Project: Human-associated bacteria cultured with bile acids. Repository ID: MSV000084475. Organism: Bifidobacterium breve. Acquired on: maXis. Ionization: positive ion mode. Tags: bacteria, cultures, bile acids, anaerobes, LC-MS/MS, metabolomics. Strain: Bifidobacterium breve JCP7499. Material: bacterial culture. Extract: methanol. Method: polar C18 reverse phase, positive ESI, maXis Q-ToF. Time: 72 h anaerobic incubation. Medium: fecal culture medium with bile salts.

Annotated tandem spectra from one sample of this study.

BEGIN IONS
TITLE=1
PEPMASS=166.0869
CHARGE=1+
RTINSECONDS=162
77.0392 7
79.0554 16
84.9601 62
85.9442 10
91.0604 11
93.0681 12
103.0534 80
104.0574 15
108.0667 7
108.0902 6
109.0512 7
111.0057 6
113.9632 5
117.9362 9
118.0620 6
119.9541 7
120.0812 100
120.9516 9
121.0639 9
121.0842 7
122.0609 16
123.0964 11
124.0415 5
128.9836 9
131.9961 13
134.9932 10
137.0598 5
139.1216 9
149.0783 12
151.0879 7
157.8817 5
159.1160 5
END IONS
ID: Likely formula C9H11NO2 ([M+H]+, ion C9H12NO2+).
Candidates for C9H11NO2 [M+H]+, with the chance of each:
- Phenylalanine, NC(Cc1ccccc1)C(=O)O (11%)
- Atrolactamide, CC(O)(C(N)=O)c1ccccc1 (6%)
- not listed (83%)
Annotated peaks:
- 77.0392: C6H5+ (loss of C3H7NO2)
- 103.0534: C8H7+ (loss of CH5NO2)
- 120.0812: C8H10N+ (loss of CH2O2)
- 121.0639: C8H9O+ (loss of CH3NO)
- 122.0609: C7H8NO+ (loss of C2H4O)
- 137.0598: C8H9O2+ (loss of CH3N)

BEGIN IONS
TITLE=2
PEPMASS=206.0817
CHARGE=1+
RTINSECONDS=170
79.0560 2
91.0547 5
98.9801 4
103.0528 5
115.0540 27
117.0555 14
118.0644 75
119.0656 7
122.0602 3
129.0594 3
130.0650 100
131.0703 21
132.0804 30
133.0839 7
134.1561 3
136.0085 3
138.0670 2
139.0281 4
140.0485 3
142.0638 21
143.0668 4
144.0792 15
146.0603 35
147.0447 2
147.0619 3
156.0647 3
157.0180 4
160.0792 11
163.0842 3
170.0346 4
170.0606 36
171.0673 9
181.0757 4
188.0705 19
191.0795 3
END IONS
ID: Neutral formula C11H11NO3 ([M+H]+); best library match Indolelactic acid, SMILES OC(=O)C(O)Cc1c[nH]c2ccccc12. Compound class: Organoheterocyclic compounds / Indoles and derivatives.
Annotated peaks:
- 115.0540: C9H7+ (loss of C2H5NO3)
- 117.0555: C5H9O3+ (loss of C6H3N)
- 118.0644: C8H8N+ (*c1c[nH]c2ccccc12)
- 130.0650: C9H8N+ indolylmethyl (quinolinium)
- 132.0804: C9H10N+ (*Cc1c[nH]c2ccccc12)
- 140.0485: C10H6N+ (loss of CH6O3)
- 146.0603: C9H8NO+ (loss of C2H4O2)
- 170.0606: C11H8NO+ (loss of 2 H2O)
- 188.0705: C11H10NO2+ (loss of H2O)

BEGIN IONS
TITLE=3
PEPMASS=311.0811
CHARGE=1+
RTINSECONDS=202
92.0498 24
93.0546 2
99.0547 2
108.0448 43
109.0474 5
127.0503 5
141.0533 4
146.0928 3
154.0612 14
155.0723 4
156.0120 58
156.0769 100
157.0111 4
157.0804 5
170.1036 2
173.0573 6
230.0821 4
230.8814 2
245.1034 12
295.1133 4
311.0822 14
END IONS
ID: The ion is C12H15N4O4S+. Class: Benzene and substituted derivatives.
Annotated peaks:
- 92.0498: C6H6N+
- 108.0448: C6H6NO+
- 127.0503: C5H7N2O2+
- 154.0612: C6H8N3O2+
- 156.0120: C6H6NO2S+
- 156.0769: C6H10N3O2+
- 245.1034: C12H13N4O2+ (loss of H2O2S)
- 311.0822: C12H15N4O4S+ (precursor)

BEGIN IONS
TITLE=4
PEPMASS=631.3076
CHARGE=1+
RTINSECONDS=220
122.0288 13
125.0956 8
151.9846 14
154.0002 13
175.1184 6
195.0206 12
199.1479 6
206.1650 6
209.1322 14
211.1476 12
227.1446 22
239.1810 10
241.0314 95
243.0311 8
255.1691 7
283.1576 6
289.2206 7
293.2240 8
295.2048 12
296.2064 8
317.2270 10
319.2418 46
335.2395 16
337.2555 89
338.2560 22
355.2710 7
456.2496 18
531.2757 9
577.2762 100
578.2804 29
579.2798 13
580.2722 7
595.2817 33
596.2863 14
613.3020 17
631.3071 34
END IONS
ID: Likely formula C30H50N2O8S2 ([M+H]+, ion C30H51N2O8S2+). Class: Steroids and steroid derivatives.
Candidates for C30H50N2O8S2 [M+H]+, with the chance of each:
- CC(CCC(=O)NC(CSSCC(N)C(=O)O)C(=O)O)C1CCC2C3C(O)CC4CC(O)CCC4(C)C3CC(O)C12C (in silico) (23%)
- not listed (77%)
Annotated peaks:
- 125.0956: C8H13O+
- 199.1479: C15H19+
- 211.1476: C16H19+
- 243.0311: C10H11O5S+
- 255.1691: C13H23N2O3+
- 283.1576: C12H27O5S+
- 289.2206: C16H33O2S+
- 293.2240: C14H33N2O2S+
- 296.2064: C13H30NO6+
- 335.2395: C21H35OS+
- 337.2555: C21H37OS+
- 577.2762: C30H45N2O5S2+ (loss of 3 H2O)
- 631.3071: C30H51N2O8S2+ (precursor)

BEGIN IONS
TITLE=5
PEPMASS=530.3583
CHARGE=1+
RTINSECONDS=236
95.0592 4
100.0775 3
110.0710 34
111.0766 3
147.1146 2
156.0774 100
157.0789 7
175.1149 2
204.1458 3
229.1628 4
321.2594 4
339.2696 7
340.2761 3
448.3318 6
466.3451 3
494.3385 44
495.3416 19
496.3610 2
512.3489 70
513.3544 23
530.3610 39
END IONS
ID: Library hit: His-DCA; C30H47N3O5; [M+H]+; CC(CCC(=O)NC(Cc1c[nH]cn1)C(=O)O)C1CCC2C3CCC4CC(O)CCC4(C)C3CC(O)C12C. Alternative with the same formula: His-CDCA (CC(CCC(=O)NC(Cc1c[nH]cn1)C(=O)O)C1CCC2C3C(O)CC4CC(O)CCC4(C)C3CCC12C).
Annotated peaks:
- 110.0710: C5H8N3+
- 156.0774: C6H10N3O2+
- 321.2594: C24H33+
- 339.2696: C24H35O+
- 448.3318: C29H42N3O+ (loss of CH6O4)
- 466.3451: C29H44N3O2+ (loss of CH2O2 + H2O)
- 494.3385: C30H44N3O3+ (loss of 2 H2O)
- 512.3489: C30H46N3O4+ (loss of H2O)
- 530.3610: C30H48N3O5+ (precursor)

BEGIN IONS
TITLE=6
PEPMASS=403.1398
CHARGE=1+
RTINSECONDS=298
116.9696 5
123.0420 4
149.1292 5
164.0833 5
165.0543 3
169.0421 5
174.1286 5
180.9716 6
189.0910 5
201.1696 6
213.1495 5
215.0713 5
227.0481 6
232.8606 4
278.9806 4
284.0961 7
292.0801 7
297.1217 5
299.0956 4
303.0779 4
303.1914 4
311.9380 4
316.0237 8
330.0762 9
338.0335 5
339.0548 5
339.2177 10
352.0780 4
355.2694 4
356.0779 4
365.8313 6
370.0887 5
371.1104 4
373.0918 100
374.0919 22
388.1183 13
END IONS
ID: Likely formula C21H22O8 ([M+H]+, ion C21H23O8+). Class: Flavonoids.
Annotated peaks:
- 189.0910: C12H13O2+
- 215.0713: C13H11O3+
- 371.1104: C20H19O7+ (loss of CH4O)
- 373.0918: C19H17O8+ (loss of C2H6)

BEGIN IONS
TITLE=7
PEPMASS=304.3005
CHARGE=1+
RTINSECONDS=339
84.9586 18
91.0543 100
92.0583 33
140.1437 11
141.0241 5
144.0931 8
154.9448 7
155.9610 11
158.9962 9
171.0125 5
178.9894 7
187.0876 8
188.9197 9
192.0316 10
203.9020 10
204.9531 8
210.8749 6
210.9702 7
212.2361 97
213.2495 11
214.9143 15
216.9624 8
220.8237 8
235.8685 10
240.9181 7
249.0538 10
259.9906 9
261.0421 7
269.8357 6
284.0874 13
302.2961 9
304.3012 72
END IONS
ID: The ion is C21H38N+. Class: Benzene and substituted derivatives.
Annotated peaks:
- 91.0543: C7H7+
- 140.1437: C9H18N+
- 212.2361: C14H30N+ (loss of C7H8)

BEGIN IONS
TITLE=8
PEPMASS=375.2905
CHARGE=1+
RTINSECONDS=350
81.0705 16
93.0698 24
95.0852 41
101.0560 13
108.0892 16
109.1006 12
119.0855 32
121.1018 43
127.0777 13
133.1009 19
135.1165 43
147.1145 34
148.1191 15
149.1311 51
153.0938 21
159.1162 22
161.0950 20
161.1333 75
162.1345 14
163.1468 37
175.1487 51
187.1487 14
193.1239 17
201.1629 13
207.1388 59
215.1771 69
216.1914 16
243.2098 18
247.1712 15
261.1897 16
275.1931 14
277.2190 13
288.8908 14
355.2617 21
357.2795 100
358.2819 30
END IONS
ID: The ion is C24H39O3+. Class: Steroids and steroid derivatives.
Annotated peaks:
- 81.0705: C6H9+
- 93.0698: C7H9+
- 95.0852: C7H11+
- 109.1006: C8H13+
- 119.0855: C9H11+
- 121.1018: C9H13+
- 133.1009: C10H13+
- 135.1165: C10H15+
- 159.1162: C12H15+
- 161.0950: C11H13O+
- 161.1333: C12H17+
- 175.1487: C13H19+
- 187.1487: C14H19+
- 201.1629: C15H21+
- 207.1388: C13H19O2+
- 243.2098: C18H27+
- 357.2795: C24H37O2+ (loss of H2O)

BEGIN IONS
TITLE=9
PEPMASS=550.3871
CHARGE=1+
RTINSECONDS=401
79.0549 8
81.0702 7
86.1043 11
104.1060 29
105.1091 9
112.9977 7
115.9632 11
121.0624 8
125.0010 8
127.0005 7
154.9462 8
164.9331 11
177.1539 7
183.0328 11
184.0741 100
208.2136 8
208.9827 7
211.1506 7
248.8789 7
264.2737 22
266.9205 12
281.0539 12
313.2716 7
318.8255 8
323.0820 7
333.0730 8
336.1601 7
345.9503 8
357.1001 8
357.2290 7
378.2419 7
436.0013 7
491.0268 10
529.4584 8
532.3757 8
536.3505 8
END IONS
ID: lysophosphatidylcholine; LPC 20:1; C28H56NO7P; [M+H]+.
Annotated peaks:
- 79.0549: C6H7+
- 81.0702: C6H9+
- 104.1060: C5H14NO+
- 184.0741: C5H15NO4P+
- 378.2419: C18H37NO5P+
- 532.3757: C28H55NO6P+ (loss of H2O)

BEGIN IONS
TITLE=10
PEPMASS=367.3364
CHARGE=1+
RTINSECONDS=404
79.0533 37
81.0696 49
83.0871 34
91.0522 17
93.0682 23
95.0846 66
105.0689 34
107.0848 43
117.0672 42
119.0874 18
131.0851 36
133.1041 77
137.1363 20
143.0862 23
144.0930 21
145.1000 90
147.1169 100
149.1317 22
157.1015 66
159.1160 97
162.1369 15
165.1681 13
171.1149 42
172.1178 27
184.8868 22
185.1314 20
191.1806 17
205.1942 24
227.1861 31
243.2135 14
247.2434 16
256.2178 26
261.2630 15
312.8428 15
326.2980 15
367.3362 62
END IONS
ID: The ion is C27H43+. Class: Steroids and steroid derivatives.
Candidates, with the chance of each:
- cholest-5-ene-3beta,24-diol, CC(C)C(O)CCC(C)C1CCC2C3CC=C4CC(O)CCC4(C)C3CCC12C as [M+H-2H2O]+ (11%)
- 4beta-hydroxy-cholesterol (LMST01010014), CC(C)CCCC(C)C1CCC2C3CC=C4C(O)C(O)CCC4(C)C3CCC12C as [M+H-2H2O]+ (9%)
- CC(C)=CCCC(C)C1CCC2C3CC=C4C=CCCC4(C)C3CCC12C as [M+H]+ (5%)
- not listed (75%)
Annotated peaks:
- 79.0533: C6H7+
- 81.0696: C6H9+
- 95.0846: C7H11+
- 105.0689: C8H9+
- 107.0848: C8H11+
- 131.0851: C10H11+
- 143.0862: C11H11+
- 144.0930: C11H12+•
- 147.1169: C11H15+
- 149.1317: C11H17+
- 157.1015: C12H13+
- 159.1160: C12H15+
- 185.1314: C14H17+
- 205.1942: C15H25+
- 256.2178: C19H28+•
- 326.2980: C24H38+•
- 367.3362: C27H43+ (precursor)

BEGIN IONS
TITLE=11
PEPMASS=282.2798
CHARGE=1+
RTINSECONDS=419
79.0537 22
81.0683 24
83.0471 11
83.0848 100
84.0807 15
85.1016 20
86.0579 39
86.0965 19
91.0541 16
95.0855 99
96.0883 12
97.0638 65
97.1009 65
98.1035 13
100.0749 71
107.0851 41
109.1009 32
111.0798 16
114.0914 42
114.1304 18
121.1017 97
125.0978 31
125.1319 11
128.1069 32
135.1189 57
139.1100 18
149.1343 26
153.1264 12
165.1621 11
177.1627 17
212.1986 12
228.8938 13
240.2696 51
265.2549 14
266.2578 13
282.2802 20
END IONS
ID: The ion is C18H36NO+.
Annotated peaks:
- 79.0537: C6H7+
- 83.0848: C6H11+
- 84.0807: C5H10N+
- 85.1016: C6H13+
- 86.0965: C5H12N+
- 91.0541: C7H7+
- 95.0855: C7H11+
- 97.0638: C6H9O+
- 97.1009: C7H13+
- 100.0749: C5H10NO+
- 107.0851: C8H11+
- 109.1009: C8H13+
- 111.0798: C7H11O+
- 114.0914: C6H12NO+
- 121.1017: C9H13+
- 125.1319: C9H17+
- 128.1069: C7H14NO+
- 153.1264: C10H17O+
- 240.2696: C16H34N+ (loss of C2H2O)
- 282.2802: C18H36NO+ (precursor)
